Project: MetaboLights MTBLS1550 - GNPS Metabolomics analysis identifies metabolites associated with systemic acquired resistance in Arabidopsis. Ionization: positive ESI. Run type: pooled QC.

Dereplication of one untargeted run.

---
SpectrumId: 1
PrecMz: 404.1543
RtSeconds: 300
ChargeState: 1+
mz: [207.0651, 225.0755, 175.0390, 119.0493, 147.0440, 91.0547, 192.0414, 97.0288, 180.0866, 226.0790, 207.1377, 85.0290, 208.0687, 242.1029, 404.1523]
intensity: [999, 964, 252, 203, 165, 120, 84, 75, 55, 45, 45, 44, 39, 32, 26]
Ion formula C17H26NO10+; adduct and structure open. Estimated probability 1.00.
Annotated peaks: 404.1523 precursor; 225.0755 C11H13O5+; 207.1377 C13H19O2+; 207.0651 C11H11O4+; 180.0866 C6H14NO5+; 175.0390 C10H7O3+; 147.0440 C9H7O2+; 119.0493 C8H7O+; 97.0288 C5H5O2+; 91.0547 C7H7+; 85.0290 C4H5O2+

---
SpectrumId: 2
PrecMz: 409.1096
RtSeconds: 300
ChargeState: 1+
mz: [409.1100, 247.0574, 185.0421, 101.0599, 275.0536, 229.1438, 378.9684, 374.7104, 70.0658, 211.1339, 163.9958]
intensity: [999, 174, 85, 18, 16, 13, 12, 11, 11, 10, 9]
C17H22NaO10+; most likely C17H22O10 as [M+Na]+. No structure assigned. Estimated probability 0.99.
Annotated peaks: 409.1100 precursor; 275.0536 C12H12NaO6+; 247.0574 C11H12NaO5+; 211.1339 C12H19O3+; 185.0421 C6H10NaO5+; 101.0599 C5H9O2+

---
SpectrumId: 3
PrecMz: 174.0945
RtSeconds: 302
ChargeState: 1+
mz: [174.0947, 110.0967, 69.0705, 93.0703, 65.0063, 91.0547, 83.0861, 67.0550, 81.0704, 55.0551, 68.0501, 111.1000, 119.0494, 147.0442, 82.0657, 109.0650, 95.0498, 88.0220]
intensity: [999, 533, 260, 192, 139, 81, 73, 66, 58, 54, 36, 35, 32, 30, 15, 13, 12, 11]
Ion formula C8H16NOS+; adduct and structure open. Estimated probability 1.00.
Annotated peaks: 174.0947 precursor; 110.0967 C7H12N+ (loss of CH4OS); 93.0703 C7H9+ (loss of CH7NOS); 91.0547 C7H7+ (loss of CH9NOS); 83.0861 C6H11+ (loss of C2H5NOS); 81.0704 C6H9+ (loss of C2H7NOS); 69.0705 C5H9+; 68.0501 C4H6N+; 67.0550 C5H7+; 65.0063 CH5OS+; 55.0551 C4H7+
